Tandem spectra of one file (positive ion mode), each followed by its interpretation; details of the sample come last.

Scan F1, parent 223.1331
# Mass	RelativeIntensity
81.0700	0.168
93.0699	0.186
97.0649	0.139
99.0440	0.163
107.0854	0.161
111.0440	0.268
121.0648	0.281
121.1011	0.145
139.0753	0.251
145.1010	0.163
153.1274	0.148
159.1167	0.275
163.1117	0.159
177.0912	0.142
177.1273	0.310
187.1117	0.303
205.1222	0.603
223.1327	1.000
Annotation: Composition C13H19O3+; not identified further. (p = 1.00). Eluted at 371 s.
Annotated peaks: 223.1327 C13H19O3+ (precursor); 205.1222 C13H17O2+ (H2O lost); 187.1117 C13H15O+ (2 H2O lost); 177.1273 C12H17O+ (CH2O2 lost); 177.0912 C11H13O2+ (C2H6O lost); 163.1117 C11H15O+ (C2H4O2 lost); 159.1167 C12H15+ (CH2O2 + H2O lost); 153.1274 C10H17O+ (C3H2O2 lost); 145.1010 C11H13+ (C2H6O3 lost); 139.0753 C8H11O2+ (C5H8O lost); 121.0648 C8H9O+ (C5H10O2 lost); 111.0440 C6H7O2+ (C7H12O lost); 107.0854 C8H11+ (C5H8O3 lost); 99.0440 C5H7O2+ (C8H12O lost); 97.0649 C6H9O+ (C7H10O2 lost); 93.0699 C7H9+ (C6H10O3 lost); 81.0700 C6H9+ (C7H10O3 lost)

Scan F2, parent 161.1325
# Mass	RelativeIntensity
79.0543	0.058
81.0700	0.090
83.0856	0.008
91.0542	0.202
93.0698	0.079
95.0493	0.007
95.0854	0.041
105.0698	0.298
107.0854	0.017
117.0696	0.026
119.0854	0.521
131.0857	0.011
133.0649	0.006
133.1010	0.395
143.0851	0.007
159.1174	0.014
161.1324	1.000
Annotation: Composition C12H17+; not identified further. (p = 0.99). Eluted at 387 s.
Annotated peaks: 161.1324 C12H17+ (precursor); 133.1010 C10H13+ (C2H4 lost); 119.0854 C9H11+ (C3H6 lost); 117.0696 C9H9+ (C3H8 lost); 105.0698 C8H9+ (C4H8 lost); 95.0854 C7H11+ (C5H6 lost); 93.0698 C7H9+ (C5H8 lost); 91.0542 C7H7+ (C5H10 lost); 81.0700 C6H9+ (C6H8 lost); 79.0543 C6H7+ (C6H10 lost)

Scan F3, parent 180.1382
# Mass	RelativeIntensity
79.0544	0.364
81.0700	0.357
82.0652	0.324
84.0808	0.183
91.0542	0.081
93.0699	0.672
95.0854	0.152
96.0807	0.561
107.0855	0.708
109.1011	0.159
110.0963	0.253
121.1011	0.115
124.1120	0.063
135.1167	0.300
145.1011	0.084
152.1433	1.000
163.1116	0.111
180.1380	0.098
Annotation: Composition C11H18NO+; not identified further. May be an in-source fragment. (p = 1.00). Eluted at 350 s.
Annotated peaks: 180.1380 C11H18NO+ (precursor); 163.1116 C11H15O+ (NH3 lost); 152.1433 C10H18N+ (CO lost); 145.1011 C11H13+ (H2O + NH3 lost); 135.1167 C10H15+ (CH3NO lost); 124.1120 C8H14N+ (C3H4O lost); 110.0963 C7H12N+ (C4H6O lost); 109.1011 C8H13+ (C3H5NO lost); 107.0855 C8H11+ (C3H7NO lost); 96.0807 C6H10N+ (C5H8O lost); 95.0854 C7H11+ (C4H7NO lost); 93.0699 C7H9+ (C4H9NO lost); 91.0542 C7H7+ (C4H11NO lost); 84.0808 C5H10N+ (C6H8O lost); 82.0652 C5H8N+ (C6H10O lost); 81.0700 C6H9+ (C5H9NO lost); 79.0544 C6H7+ (C5H11NO lost)

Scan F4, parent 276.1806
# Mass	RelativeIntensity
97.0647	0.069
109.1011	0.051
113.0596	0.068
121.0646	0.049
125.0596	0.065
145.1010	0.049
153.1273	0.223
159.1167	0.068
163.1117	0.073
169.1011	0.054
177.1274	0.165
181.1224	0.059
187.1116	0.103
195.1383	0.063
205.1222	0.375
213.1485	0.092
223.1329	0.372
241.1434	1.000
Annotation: C13H26NO5+; most likely C13H22O5 as [M+NH4]+. No structure assigned. (p = 1.00). Eluted at 376 s.
Annotated peaks: 241.1434 C13H21O4+ (H2O + NH3 lost); 223.1329 C13H19O3+ (2 H2O + NH3 lost); 213.1485 C12H21O3+ (CH5NO2 lost); 205.1222 C13H17O2+ (H9NO3 lost); 195.1383 C12H19O2+ (CH7NO3 lost); 187.1116 C13H15O+ (H11NO4 lost); 181.1224 C11H17O2+ (C2H9NO3 lost); 177.1274 C12H17O+ (CH9NO4 lost); 163.1117 C11H15O+ (C2H11NO4 lost); 159.1167 C12H15+ (CH11NO5 lost); 153.1273 C10H17O+ (C3H9NO4 lost); 145.1010 C11H13+ (C2H13NO5 lost); 125.0596 C7H9O2+ (C6H17NO3 lost); 121.0646 C8H9O+ (C5H17NO4 lost); 113.0596 C6H9O2+ (C7H17NO3 lost); 109.1011 C8H13+ (C5H13NO5 lost); 97.0647 C6H9O+ (C7H17NO4 lost)

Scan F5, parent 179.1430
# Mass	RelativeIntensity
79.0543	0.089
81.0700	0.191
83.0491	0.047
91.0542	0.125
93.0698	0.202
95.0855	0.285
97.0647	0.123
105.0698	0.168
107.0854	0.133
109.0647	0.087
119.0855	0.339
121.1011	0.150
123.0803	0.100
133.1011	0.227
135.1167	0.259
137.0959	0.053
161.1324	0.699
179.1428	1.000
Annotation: Level 3: related to the [M+H-2H2O]+ ion of 10-Hydroxydecanoic acid, O=C(O)CCCCCCCCCO, with +C2H2 (+26.0157 Da). 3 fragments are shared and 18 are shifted. That gives C12H19O+. Probably C2H2 more (two carbons and a double bond); the site is not known. The scaffold is a hypothesis. Eluted at 386 s.
Annotated peaks: 179.1428 C12H19O+ (precursor); 161.1324 C12H17+ (H2O lost); 137.0959 C9H13O+ (C3H6 lost); 135.1167 C10H15+ (C2H4O lost); 133.1011 C10H13+ (C2H6O lost); 123.0803 C8H11O+ (C4H8 lost); 119.0855 C9H11+ (C3H8O lost); 109.0647 C7H9O+ (C5H10 lost); 107.0854 C8H11+ (C4H8O lost); 105.0698 C8H9+ (C4H10O lost); 97.0647 C6H9O+ (C6H10 lost); 95.0855 C7H11+ (C5H8O lost); 93.0698 C7H9+ (C5H10O lost); 91.0542 C7H7+ (C5H12O lost); 83.0491 C5H7O+ (C7H12 lost); 81.0700 C6H9+ (C6H10O lost); 79.0543 C6H7+ (C6H12O lost)

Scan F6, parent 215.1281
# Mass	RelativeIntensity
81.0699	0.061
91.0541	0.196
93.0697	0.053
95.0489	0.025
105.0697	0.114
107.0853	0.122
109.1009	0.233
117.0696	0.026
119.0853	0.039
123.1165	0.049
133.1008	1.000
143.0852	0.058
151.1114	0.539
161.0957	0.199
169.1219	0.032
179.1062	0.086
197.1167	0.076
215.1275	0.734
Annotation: [M+H]+ of C11H18O4. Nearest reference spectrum 2-Undecenedioic acid, O=C(O)C=CCCCCCCCC(=O)O; the fit is partial, so an isomer is as likely. Eluted at 360 s.
Annotated peaks: 215.1275 C11H19O4+ (precursor); 151.1114 C10H15O+ (CH2O2 + H2O lost); 133.1008 C10H13+ (CH6O4 lost); 123.1165 C9H15+ (C2H4O4 lost); 109.1009 C8H13+ (C3H6O4 lost); 107.0853 C8H11+ (C3H8O4 lost); 105.0697 C8H9+ (C3H10O4 lost); 95.0489 C6H7O+ (C5H12O3 lost); 93.0697 C7H9+ (C4H10O4 lost); 91.0541 C7H7+ (C4H12O4 lost); 81.0699 C6H9+ (C5H10O4 lost)

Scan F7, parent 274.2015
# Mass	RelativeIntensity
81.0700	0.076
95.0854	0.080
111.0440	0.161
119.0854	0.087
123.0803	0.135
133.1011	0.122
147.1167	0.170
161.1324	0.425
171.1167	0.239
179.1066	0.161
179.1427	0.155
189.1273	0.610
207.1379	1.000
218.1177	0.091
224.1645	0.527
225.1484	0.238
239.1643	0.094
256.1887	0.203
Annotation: Composition C14H28NO4+; not identified further. (p = 1.00). Eluted at 363 s.
Annotated peaks: 239.1643 C14H23O3+ (H2O + NH3 lost); 225.1484 C13H21O3+ (CH7NO lost); 224.1645 C13H22NO2+ (CH6O2 lost); 207.1379 C13H19O2+ (CH9NO2 lost); 189.1273 C13H17O+ (CH11NO3 lost); 179.1427 C12H19O+ (C2H9NO3 lost); 179.1066 C11H15O2+ (C3H13NO2 lost); 171.1167 C13H15+ (CH13NO4 lost); 161.1324 C12H17+ (C2H11NO4 lost); 147.1167 C11H15+ (C3H13NO4 lost); 133.1011 C10H13+ (C4H15NO4 lost); 123.0803 C8H11O+ (C6H17NO3 lost); 119.0854 C9H11+ (C5H17NO4 lost); 111.0440 C6H7O2+ (C8H21NO2 lost); 95.0854 C7H11+ (C7H17NO4 lost); 81.0700 C6H9+ (C8H19NO4 lost)

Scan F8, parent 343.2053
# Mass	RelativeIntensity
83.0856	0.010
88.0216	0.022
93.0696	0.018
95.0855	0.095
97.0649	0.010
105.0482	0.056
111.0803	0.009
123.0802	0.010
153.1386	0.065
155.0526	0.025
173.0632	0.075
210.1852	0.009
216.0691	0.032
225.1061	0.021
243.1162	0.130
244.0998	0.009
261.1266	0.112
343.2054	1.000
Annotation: C17H31N2O3S+; most likely C17H30N2O3S as [M+H]+. No structure assigned. (p = 0.93). Eluted at 360 s.
Annotated peaks: 343.2054 C17H31N2O3S+ (precursor); 261.1266 C11H21N2O3S+ (C6H10 lost); 244.0998 C11H18NO3S+ (C6H13N lost); 243.1162 C11H19N2O2S+ (C6H12O lost); 225.1061 C11H17N2OS+ (C6H14O2 lost); 216.0691 C9H14NO3S+ (C8H17N lost); 210.1852 C13H24NO+ (C4H7NO2S lost); 173.0632 C8H13O2S+ (C9H18N2O lost); 155.0526 C8H11OS+ (C9H20N2O2 lost); 153.1386 C9H17N2+ (C8H14O3S lost); 123.0802 C8H11O+; 111.0803 C7H11O+; 105.0482 C3H9N2S+; 97.0649 C6H9O+; 95.0855 C7H11+; 93.0696 C7H9+; 88.0216 C3H6NS+; 83.0856 C6H11+

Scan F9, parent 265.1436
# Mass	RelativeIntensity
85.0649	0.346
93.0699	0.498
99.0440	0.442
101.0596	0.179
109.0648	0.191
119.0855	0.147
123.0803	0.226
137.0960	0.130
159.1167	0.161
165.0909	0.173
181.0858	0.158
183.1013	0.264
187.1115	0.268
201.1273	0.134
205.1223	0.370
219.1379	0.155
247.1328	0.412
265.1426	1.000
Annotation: Composition C15H21O4+; not identified further. (p = 1.00). Eluted at 375 s.
Annotated peaks: 265.1426 C15H21O4+ (precursor); 247.1328 C15H19O3+ (H2O lost); 219.1379 C14H19O2+ (CH2O2 lost); 205.1223 C13H17O2+ (C2H4O2 lost); 201.1273 C14H17O+ (CH2O2 + H2O lost); 187.1115 C13H15O+ (C2H6O3 lost); 183.1013 C10H15O3+ (C5H6O lost); 181.0858 C10H13O3+ (C5H8O lost); 165.0909 C10H13O2+ (C5H8O2 lost); 159.1167 C12H15+ (C3H6O4 lost); 137.0960 C9H13O+ (C6H8O3 lost); 123.0803 C8H11O+ (C7H10O3 lost); 119.0855 C9H11+ (C6H10O4 lost); 109.0648 C7H9O+ (C8H12O3 lost); 101.0596 C5H9O2+ (C10H12O2 lost); 99.0440 C5H7O2+ (C10H14O2 lost); 93.0699 C7H9+ (C8H12O4 lost); 85.0649 C5H9O+ (C10H12O3 lost)

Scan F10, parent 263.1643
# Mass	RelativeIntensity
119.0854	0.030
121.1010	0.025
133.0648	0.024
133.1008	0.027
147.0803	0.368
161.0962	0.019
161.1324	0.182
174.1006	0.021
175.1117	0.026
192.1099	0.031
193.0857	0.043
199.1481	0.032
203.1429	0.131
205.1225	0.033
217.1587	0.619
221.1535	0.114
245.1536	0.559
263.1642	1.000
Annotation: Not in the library, but it fragments like Terrecyclic Acid (C=C1C(=O)CC2C3CCC(C(=O)O)C12CC3(C)C) offset by +14.0157 = +CH2. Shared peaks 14, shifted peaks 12. So [M+H]+ of C16H22O3. Likely change: one more CH2 (methylated form or homolog). The link is tentative. Eluted at 359 s.
Annotated peaks: 263.1642 C16H23O3+ (precursor); 245.1536 C16H21O2+ (H2O lost); 221.1535 C14H21O2+ (C2H2O lost); 217.1587 C15H21O+ (CH2O2 lost); 203.1429 C14H19O+ (C2H4O2 lost); 199.1481 C15H19+ (CH2O2 + H2O lost); 193.0857 C11H13O3+ (C5H10 lost); 175.1117 C12H15O+ (C4H8O2 lost); 161.1324 C12H17+ (C4H6O3 lost); 161.0962 C11H13O+ (C5H10O2 lost); 147.0803 C10H11O+ (C6H12O2 lost); 133.1008 C10H13+ (C6H10O3 lost); 133.0648 C9H9O+ (C7H14O2 lost); 119.0854 C9H11+ (C7H12O3 lost)

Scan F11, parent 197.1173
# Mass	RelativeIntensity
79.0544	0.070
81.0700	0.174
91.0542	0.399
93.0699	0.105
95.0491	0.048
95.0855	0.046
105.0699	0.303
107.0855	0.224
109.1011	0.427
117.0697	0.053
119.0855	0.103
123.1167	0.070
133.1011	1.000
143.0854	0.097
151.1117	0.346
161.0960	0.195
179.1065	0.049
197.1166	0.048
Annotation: Composition C11H17O3+; not identified further. (p = 1.00). Eluted at 361 s.
Annotated peaks: 197.1166 C11H17O3+ (precursor); 179.1065 C11H15O2+ (H2O lost); 161.0960 C11H13O+ (2 H2O lost); 151.1117 C10H15O+ (CH2O2 lost); 143.0854 C11H11+ (3 H2O lost); 133.1011 C10H13+ (CH2O2 + H2O lost); 123.1167 C9H15+ (C2H2O3 lost); 119.0855 C9H11+ (C2H6O3 lost); 117.0697 C9H9+ (C2H8O3 lost); 109.1011 C8H13+ (C3H4O3 lost); 107.0855 C8H11+ (C3H6O3 lost); 105.0699 C8H9+ (C3H8O3 lost); 95.0855 C7H11+ (C4H6O3 lost); 95.0491 C6H7O+ (C5H10O2 lost); 93.0699 C7H9+ (C4H8O3 lost); 91.0542 C7H7+ (C4H10O3 lost); 81.0700 C6H9+ (C5H8O3 lost); 79.0544 C6H7+ (C5H10O3 lost)
Possible structures for C11H16O3 [M+H]+ (probability): Loliolide, CC1(C)CC(O)CC2(C)OC(=O)C=C12 (14%); 1-oxacyclododec-9-ene-2,12-dione, O=C1CC=CCCCCCCC(=O)O1 (4%); other (82%)

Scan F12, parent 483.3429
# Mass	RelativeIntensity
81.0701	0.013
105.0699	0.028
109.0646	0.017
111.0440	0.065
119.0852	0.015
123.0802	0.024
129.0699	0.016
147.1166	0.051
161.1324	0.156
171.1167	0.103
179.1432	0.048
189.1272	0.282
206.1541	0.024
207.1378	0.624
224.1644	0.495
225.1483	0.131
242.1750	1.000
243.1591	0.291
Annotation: Composition C26H47N2O6+; not identified further. (p = 0.99). Eluted at 357 s.
Annotated peaks: 243.1591 C13H23O4+; 242.1750 C13H24NO3+; 225.1483 C13H21O3+; 224.1644 C13H22NO2+; 207.1378 C13H19O2+; 189.1272 C13H17O+; 179.1432 C12H19O+; 171.1167 C13H15+; 161.1324 C12H17+; 147.1166 C11H15+; 111.0440 C6H7O2+

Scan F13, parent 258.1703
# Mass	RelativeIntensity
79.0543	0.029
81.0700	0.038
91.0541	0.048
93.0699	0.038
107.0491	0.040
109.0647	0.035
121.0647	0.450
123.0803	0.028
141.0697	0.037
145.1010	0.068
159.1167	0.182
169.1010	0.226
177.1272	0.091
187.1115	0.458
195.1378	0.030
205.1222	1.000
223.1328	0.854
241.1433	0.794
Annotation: Level 3: related to the [M+H]+ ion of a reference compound, NC(CCCCCC(=O)O)CCCCC(=O)O, with +C (+12.0000 Da). (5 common, 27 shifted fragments) Formula C13H23NO4, [M+H]+. Treat the relationship as a lead only. Eluted at 369 s.
Annotated peaks: 241.1433 C13H21O4+ (NH3 lost); 223.1328 C13H19O3+ (H2O + NH3 lost); 205.1222 C13H17O2+ (2 H2O + NH3 lost); 187.1115 C13H15O+ (H9NO3 lost); 177.1272 C12H17O+ (CH7NO3 lost); 169.1010 C13H13+ (H11NO4 lost); 159.1167 C12H15+ (CH9NO4 lost); 145.1010 C11H13+ (C2H11NO4 lost); 141.0697 C11H9+ (C2H15NO4 lost); 121.0647 C8H9O+ (C5H15NO3 lost); 109.0647 C7H9O+ (C6H15NO3 lost); 107.0491 C7H7O+ (C6H17NO3 lost); 93.0699 C7H9+ (C6H15NO4 lost); 91.0541 C7H7+ (C6H17NO4 lost); 81.0700 C6H9+ (C7H15NO4 lost); 79.0543 C6H7+ (C7H17NO4 lost)

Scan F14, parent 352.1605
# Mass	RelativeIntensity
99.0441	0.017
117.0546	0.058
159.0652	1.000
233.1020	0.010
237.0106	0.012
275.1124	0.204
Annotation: Composition C14H26NO9+; not identified further. (p = 1.00). Eluted at 382 s.
Annotated peaks: 275.1124 C12H19O7+ (C2H7NO2 lost); 159.0652 C7H11O4+ (C7H15NO5 lost); 117.0546 C5H9O3+

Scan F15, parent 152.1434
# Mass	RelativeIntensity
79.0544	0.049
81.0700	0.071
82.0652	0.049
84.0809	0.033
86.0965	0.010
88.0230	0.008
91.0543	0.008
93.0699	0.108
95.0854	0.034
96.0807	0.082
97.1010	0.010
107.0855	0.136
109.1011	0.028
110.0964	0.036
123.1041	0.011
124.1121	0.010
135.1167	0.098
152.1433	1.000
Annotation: Composition C10H18N+; not identified further. (p = 1.00). Eluted at 350 s.
Annotated peaks: 152.1433 C10H18N+ (precursor); 135.1167 C10H15+ (NH3 lost); 124.1121 C8H14N+ (C2H4 lost); 110.0964 C7H12N+ (C3H6 lost); 109.1011 C8H13+ (C2H5N lost); 107.0855 C8H11+ (C2H7N lost); 97.1010 C7H13+ (C3H5N lost); 96.0807 C6H10N+ (C4H8 lost); 95.0854 C7H11+ (C3H7N lost); 93.0699 C7H9+ (C3H9N lost); 86.0965 C5H12N+ (C5H6 lost); 84.0809 C5H10N+ (C5H8 lost); 82.0652 C5H8N+ (C5H10 lost); 81.0700 C6H9+ (C4H9N lost); 79.0544 C6H7+ (C4H11N lost)

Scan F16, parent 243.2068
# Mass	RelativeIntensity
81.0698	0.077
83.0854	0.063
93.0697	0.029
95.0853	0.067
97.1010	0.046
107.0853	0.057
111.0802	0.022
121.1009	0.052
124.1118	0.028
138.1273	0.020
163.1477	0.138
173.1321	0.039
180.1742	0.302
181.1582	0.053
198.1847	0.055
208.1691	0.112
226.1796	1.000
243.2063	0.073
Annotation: C13H27N2O2+; most likely C13H26N2O2 as [M+H]+. No structure assigned. (p = 0.90). Eluted at 372 s.
Annotated peaks: 243.2063 C13H27N2O2+ (precursor); 226.1796 C13H24NO2+ (NH3 lost); 208.1691 C13H22NO+ (H2O + NH3 lost); 198.1847 C12H24NO+ (CH3NO lost); 181.1582 C12H21O+ (CH6N2O lost); 180.1742 C12H22N+ (CH5NO2 lost); 163.1477 C12H19+ (CH8N2O2 lost); 107.0853 C8H11+ (C5H16N2O2 lost); 97.1010 C7H13+ (C6H14N2O2 lost); 95.0853 C7H11+ (C6H16N2O2 lost); 83.0854 C6H11+ (C7H16N2O2 lost); 81.0698 C6H9+ (C7H18N2O2 lost)
Possible structures for C13H26N2O2 [M+H]+ (probability): tridecanediamide, NC(=O)CCCCCCCCCCCC(N)=O (39%); other (61%)

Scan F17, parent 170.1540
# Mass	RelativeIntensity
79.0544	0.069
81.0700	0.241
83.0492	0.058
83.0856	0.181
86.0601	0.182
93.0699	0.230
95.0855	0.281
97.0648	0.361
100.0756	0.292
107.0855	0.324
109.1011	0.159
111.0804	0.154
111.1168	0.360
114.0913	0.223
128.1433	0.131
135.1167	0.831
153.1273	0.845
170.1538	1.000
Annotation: Composition C10H20NO+; not identified further. (p = 1.00). Eluted at 350 s.
Annotated peaks: 170.1538 C10H20NO+ (precursor); 153.1273 C10H17O+ (NH3 lost); 135.1167 C10H15+ (H2O + NH3 lost); 128.1433 C8H18N+ (C2H2O lost); 114.0913 C6H12NO+ (C4H8 lost); 111.1168 C8H15+ (C2H5NO lost); 111.0804 C7H11O+ (C3H9N lost); 109.1011 C8H13+ (C2H7NO lost); 107.0855 C8H11+ (C2H9NO lost); 100.0756 C5H10NO+ (C5H10 lost); 97.0648 C6H9O+ (C4H11N lost); 95.0855 C7H11+ (C3H9NO lost); 93.0699 C7H9+ (C3H11NO lost); 86.0601 C4H8NO+ (C6H12 lost); 83.0856 C6H11+ (C4H9NO lost); 83.0492 C5H7O+ (C5H13N lost); 81.0700 C6H9+ (C4H11NO lost); 79.0544 C6H7+ (C4H13NO lost)

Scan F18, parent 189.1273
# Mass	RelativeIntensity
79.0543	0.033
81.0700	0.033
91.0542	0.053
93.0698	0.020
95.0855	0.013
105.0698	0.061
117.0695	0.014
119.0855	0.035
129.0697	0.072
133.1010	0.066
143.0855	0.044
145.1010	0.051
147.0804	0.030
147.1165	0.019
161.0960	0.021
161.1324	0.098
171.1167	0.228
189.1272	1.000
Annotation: Composition C13H17O+; not identified further. May be an in-source fragment. (p = 1.00) Co-elutes with F12, which gives this ion as a fragment: possibly formed in the source. Eluted at 357 s.
Annotated peaks: 189.1272 C13H17O+ (precursor); 171.1167 C13H15+ (H2O lost); 161.1324 C12H17+ (CO lost); 161.0960 C11H13O+ (C2H4 lost); 147.1165 C11H15+ (C2H2O lost); 147.0804 C10H11O+ (C3H6 lost); 145.1010 C11H13+ (C2H4O lost); 143.0855 C11H11+ (C2H6O lost); 133.1010 C10H13+ (C3H4O lost); 129.0697 C10H9+ (C3H8O lost); 119.0855 C9H11+ (C4H6O lost); 117.0695 C9H9+ (C4H8O lost); 105.0698 C8H9+ (C5H8O lost); 95.0855 C7H11+ (C6H6O lost); 93.0698 C7H9+ (C6H8O lost); 91.0542 C7H7+ (C6H10O lost); 81.0700 C6H9+ (C7H8O lost); 79.0543 C6H7+ (C7H10O lost)

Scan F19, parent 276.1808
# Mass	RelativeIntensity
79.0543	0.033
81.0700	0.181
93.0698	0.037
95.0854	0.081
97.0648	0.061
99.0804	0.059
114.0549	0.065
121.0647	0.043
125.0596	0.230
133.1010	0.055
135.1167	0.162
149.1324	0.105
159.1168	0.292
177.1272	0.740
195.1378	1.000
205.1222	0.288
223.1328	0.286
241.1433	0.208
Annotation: Composition C13H26NO5+; not identified further. (p = 1.00). Eluted at 355 s.
Annotated peaks: 241.1433 C13H21O4+ (H2O + NH3 lost); 223.1328 C13H19O3+ (2 H2O + NH3 lost); 205.1222 C13H17O2+ (H9NO3 lost); 195.1378 C12H19O2+ (CH7NO3 lost); 177.1272 C12H17O+ (CH9NO4 lost); 159.1168 C12H15+ (CH11NO5 lost); 149.1324 C11H17+ (C2H9NO5 lost); 135.1167 C10H15+ (C3H11NO5 lost); 133.1010 C10H13+ (C3H13NO5 lost); 125.0596 C7H9O2+ (C6H17NO3 lost); 121.0647 C8H9O+ (C5H17NO4 lost); 99.0804 C6H11O+ (C7H15NO4 lost); 97.0648 C6H9O+ (C7H17NO4 lost); 95.0854 C7H11+ (C6H15NO5 lost); 81.0700 C6H9+ (C7H17NO5 lost)

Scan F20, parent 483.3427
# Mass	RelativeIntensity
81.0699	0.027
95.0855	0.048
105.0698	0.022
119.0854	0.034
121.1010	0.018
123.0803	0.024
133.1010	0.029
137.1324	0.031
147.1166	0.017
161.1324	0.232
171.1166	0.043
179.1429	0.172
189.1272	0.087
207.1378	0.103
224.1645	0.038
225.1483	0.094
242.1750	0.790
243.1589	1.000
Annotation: Composition C26H47N2O6+; not identified further. (p = 0.99). Eluted at 387 s.
Annotated peaks: 243.1589 C13H23O4+; 242.1750 C13H24NO3+; 225.1483 C13H21O3+; 207.1378 C13H19O2+; 189.1272 C13H17O+; 179.1429 C12H19O+; 171.1166 C13H15+; 161.1324 C12H17+; 95.0855 C7H11+

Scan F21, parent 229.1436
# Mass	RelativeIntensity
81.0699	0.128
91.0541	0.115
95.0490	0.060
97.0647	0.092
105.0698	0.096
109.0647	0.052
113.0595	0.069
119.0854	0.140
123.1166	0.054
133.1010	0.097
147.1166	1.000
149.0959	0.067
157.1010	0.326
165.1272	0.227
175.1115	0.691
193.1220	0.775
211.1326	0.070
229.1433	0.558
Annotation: Composition C12H21O4+; not identified further. (p = 1.00). Eluted at 382 s.
Annotated peaks: 229.1433 C12H21O4+ (precursor); 211.1326 C12H19O3+ (H2O lost); 193.1220 C12H17O2+ (2 H2O lost); 175.1115 C12H15O+ (3 H2O lost); 165.1272 C11H17O+ (CH2O2 + H2O lost); 157.1010 C12H13+ (H8O4 lost); 149.0959 C10H13O+ (C2H8O3 lost); 147.1166 C11H15+ (CH6O4 lost); 133.1010 C10H13+ (C2H8O4 lost); 123.1166 C9H15+ (C3H6O4 lost); 119.0854 C9H11+ (C3H10O4 lost); 113.0595 C6H9O2+ (C6H12O2 lost); 109.0647 C7H9O+ (C5H12O3 lost); 105.0698 C8H9+ (C4H12O4 lost); 97.0647 C6H9O+ (C6H12O3 lost); 95.0490 C6H7O+ (C6H14O3 lost); 91.0541 C7H7+ (C5H14O4 lost); 81.0699 C6H9+ (C6H12O4 lost)

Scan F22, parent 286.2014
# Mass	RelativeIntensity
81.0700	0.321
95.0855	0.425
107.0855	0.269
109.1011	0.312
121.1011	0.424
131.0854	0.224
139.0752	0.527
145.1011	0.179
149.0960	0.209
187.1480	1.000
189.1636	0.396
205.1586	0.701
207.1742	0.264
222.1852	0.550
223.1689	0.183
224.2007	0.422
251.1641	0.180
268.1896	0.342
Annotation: Composition C15H28NO4+; not identified further. (p = 0.99). Eluted at 374 s.
Annotated peaks: 251.1641 C15H23O3+ (H2O + NH3 lost); 224.2007 C14H26NO+ (CH2O3 lost); 223.1689 C14H23O2+ (CH5NO2 lost); 222.1852 C14H24NO+ (CH2O2 + H2O lost); 207.1742 C14H23O+ (CH5NO3 lost); 205.1586 C14H21O+ (CH7NO3 lost); 189.1636 C14H21+ (CH7NO4 lost); 187.1480 C14H19+ (CH9NO4 lost); 149.0960 C10H13O+ (C5H15NO3 lost); 145.1011 C11H13+ (C4H15NO4 lost); 139.0752 C8H11O2+ (C7H17NO2 lost); 131.0854 C10H11+ (C5H17NO4 lost); 109.1011 C8H13+ (C7H15NO4 lost); 107.0855 C8H11+ (C7H17NO4 lost); 95.0855 C7H11+ (C8H17NO4 lost); 81.0700 C6H9+

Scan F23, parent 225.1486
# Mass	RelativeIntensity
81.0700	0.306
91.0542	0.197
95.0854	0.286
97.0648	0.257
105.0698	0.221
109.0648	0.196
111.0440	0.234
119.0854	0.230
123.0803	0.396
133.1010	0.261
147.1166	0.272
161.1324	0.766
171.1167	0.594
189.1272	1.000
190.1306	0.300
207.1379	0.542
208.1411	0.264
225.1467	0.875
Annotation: Unknown. Eluted at 357 s.

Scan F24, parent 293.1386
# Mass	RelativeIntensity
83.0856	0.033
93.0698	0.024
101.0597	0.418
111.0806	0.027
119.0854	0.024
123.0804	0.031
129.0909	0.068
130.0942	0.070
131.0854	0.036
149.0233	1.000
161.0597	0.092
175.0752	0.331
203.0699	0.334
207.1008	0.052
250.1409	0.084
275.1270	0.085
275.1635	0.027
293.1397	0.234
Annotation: Composition C16H21O5+; not identified further. (p = 0.98). Eluted at 384 s.
Annotated peaks: 293.1397 C16H21O5+ (precursor); 275.1270 C16H19O4+ (H2O lost); 207.1008 C12H15O3+ (C4H6O2 lost); 203.0699 C12H11O3+ (C4H10O2 lost); 175.0752 C11H11O2+ (C5H10O3 lost); 161.0597 C10H9O2+ (C6H12O3 lost); 149.0233 C8H5O3+ (C8H16O2 lost); 129.0909 C7H13O2+ (C9H8O3 lost); 101.0597 C5H9O2+ (C11H12O3 lost)

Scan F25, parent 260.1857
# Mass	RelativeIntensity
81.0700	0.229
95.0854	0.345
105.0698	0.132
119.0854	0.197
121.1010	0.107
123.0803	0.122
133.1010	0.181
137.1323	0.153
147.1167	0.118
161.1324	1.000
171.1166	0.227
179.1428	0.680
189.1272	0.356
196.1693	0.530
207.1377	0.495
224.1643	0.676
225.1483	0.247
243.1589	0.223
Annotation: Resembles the [M+H]+ spectrum of a known compound (NC(CCCCCC(=O)O)CCCCC(=O)O, m/z 246.1700); the precursor differs by +CH2. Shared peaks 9, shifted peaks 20. Formula C13H25NO4, [M+H]+. The link is tentative. Eluted at 356 s.
Annotated peaks: 243.1589 C13H23O4+ (NH3 lost); 225.1483 C13H21O3+ (H2O + NH3 lost); 207.1377 C13H19O2+ (2 H2O + NH3 lost); 189.1272 C13H17O+ (H9NO3 lost); 179.1428 C12H19O+ (CH7NO3 lost); 171.1166 C13H15+ (H11NO4 lost); 161.1324 C12H17+ (CH9NO4 lost); 147.1167 C11H15+ (C2H11NO4 lost); 137.1323 C10H17+ (C3H9NO4 lost); 133.1010 C10H13+ (C3H13NO4 lost); 123.0803 C8H11O+ (C5H15NO3 lost); 119.0854 C9H11+ (C4H15NO4 lost); 105.0698 C8H9+ (C5H17NO4 lost); 95.0854 C7H11+ (C6H15NO4 lost); 81.0700 C6H9+ (C7H17NO4 lost)

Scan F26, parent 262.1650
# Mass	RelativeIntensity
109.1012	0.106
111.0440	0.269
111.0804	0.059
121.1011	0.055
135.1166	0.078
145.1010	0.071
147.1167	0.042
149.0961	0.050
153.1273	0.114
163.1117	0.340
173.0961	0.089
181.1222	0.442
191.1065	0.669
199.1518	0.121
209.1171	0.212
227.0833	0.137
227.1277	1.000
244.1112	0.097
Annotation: C12H24NO5+; most likely C12H20O5 as [M+NH4]+. No structure assigned. (p = 0.96). Eluted at 352 s.
Annotated peaks: 227.1277 C12H19O4+ (H2O + NH3 lost); 209.1171 C12H17O3+ (2 H2O + NH3 lost); 191.1065 C12H15O2+ (H9NO3 lost); 181.1222 C11H17O2+ (CH7NO3 lost); 173.0961 C12H13O+ (H11NO4 lost); 163.1117 C11H15O+ (CH9NO4 lost); 153.1273 C10H17O+ (C2H7NO4 lost); 149.0961 C10H13O+ (C2H11NO4 lost); 147.1167 C11H15+ (CH9NO5 lost); 145.1010 C11H13+ (CH11NO5 lost); 135.1166 C10H15+ (C2H9NO5 lost); 111.0804 C7H11O+ (C5H13NO4 lost); 111.0440 C6H7O2+ (C6H17NO3 lost); 109.1012 C8H13+ (C4H11NO5 lost)
Possible structures for C12H20O5 [M+NH4]+ (probability): 4-Oxododecanedioic acid, O=C(O)CCCCCCCC(=O)CCC(=O)O (30%); 6-Oxododecanedioic acid, O=C(O)CCCCCC(=O)CCCCC(=O)O (4%); other (66%)

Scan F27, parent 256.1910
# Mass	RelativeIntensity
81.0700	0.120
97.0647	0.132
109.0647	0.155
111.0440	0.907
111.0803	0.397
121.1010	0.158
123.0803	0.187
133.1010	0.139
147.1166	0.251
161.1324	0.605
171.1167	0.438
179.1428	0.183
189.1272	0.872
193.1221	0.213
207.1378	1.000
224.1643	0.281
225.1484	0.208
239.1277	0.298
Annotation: Composition C14H26NO3+; not identified further. (p = 0.96). Eluted at 362 s.
Annotated peaks: 225.1484 C13H21O3+ (CH5N lost); 224.1643 C13H22NO2+ (CH4O lost); 207.1378 C13H19O2+ (CH7NO lost); 193.1221 C12H17O2+ (C2H9NO lost); 189.1272 C13H17O+ (CH9NO2 lost); 179.1428 C12H19O+ (C2H7NO2 lost); 171.1167 C13H15+ (CH11NO3 lost); 161.1324 C12H17+ (C2H9NO3 lost); 147.1166 C11H15+ (C3H11NO3 lost); 133.1010 C10H13+ (C4H13NO3 lost); 123.0803 C8H11O+ (C6H15NO2 lost); 111.0803 C7H11O+ (C7H15NO2 lost); 111.0440 C6H7O2+ (C8H19NO lost); 109.0647 C7H9O+ (C7H17NO2 lost); 97.0647 C6H9O+ (C8H17NO2 lost); 81.0700 C6H9+ (C8H17NO3 lost)

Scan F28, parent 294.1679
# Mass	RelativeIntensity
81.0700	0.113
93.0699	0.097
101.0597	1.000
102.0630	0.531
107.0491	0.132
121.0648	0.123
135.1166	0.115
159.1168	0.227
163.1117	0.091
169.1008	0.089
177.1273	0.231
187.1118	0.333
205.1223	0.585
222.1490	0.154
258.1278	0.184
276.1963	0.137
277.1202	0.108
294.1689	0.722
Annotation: Composition C14H25NNaO4+; not identified further. Another ion of the same compound would help confirm this. (p = 0.95). Eluted at 366 s.
Annotated peaks: 294.1689 C14H25NNaO4+ (precursor); 222.1490 C13H20NO2+ (CH5NaO2 lost); 205.1223 C13H17O2+ (CH8NNaO2 lost); 187.1118 C13H15O+ (CH10NNaO3 lost); 177.1273 C12H17O+ (C2H8NNaO3 lost); 169.1008 C13H13+ (CH12NNaO4 lost); 163.1117 C11H15O+ (C3H10NNaO3 lost); 159.1168 C12H15+ (C2H10NNaO4 lost); 135.1166 C10H15+ (C4H10NNaO4 lost); 121.0648 C8H9O+ (C6H16NNaO3 lost); 107.0491 C7H7O+ (C7H18NNaO3 lost); 101.0597 C5H9O2+ (C9H16NNaO2 lost); 93.0699 C7H9+; 81.0700 C6H9+

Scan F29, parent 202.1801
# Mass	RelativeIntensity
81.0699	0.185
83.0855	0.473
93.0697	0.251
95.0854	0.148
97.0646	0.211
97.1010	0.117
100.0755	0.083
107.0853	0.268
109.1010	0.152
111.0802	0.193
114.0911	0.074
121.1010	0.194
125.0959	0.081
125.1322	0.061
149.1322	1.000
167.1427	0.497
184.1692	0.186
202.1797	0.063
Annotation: Composition C11H24NO2+; not identified further. (p = 1.00). Eluted at 357 s.
Annotated peaks: 202.1797 C11H24NO2+ (precursor); 184.1692 C11H22NO+ (H2O lost); 167.1427 C11H19O+ (H2O + NH3 lost); 149.1322 C11H17+ (2 H2O + NH3 lost); 125.1322 C9H17+ (C2H7NO2 lost); 125.0959 C8H13O+ (C3H11NO lost); 114.0911 C6H12NO+ (C5H12O lost); 111.0802 C7H11O+ (C4H13NO lost); 109.1010 C8H13+ (C3H11NO2 lost); 107.0853 C8H11+ (C3H13NO2 lost); 100.0755 C5H10NO+ (C6H14O lost); 97.1010 C7H13+ (C4H11NO2 lost); 97.0646 C6H9O+ (C5H15NO lost); 95.0854 C7H11+ (C4H13NO2 lost); 93.0697 C7H9+ (C4H15NO2 lost); 83.0855 C6H11+ (C5H13NO2 lost); 81.0699 C6H9+ (C5H15NO2 lost)

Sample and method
Source given for the study: environmental samples
Instrument: Q Exactive
Preparation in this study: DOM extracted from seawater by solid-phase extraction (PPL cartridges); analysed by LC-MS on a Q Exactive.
Run details: material: coral reef seawater dissolved organic matter; setting: coral reef; extract: solid-phase extraction (PPL); method: Q Exactive LC-MS
Dataset: DOM - Curacao Coral Reef
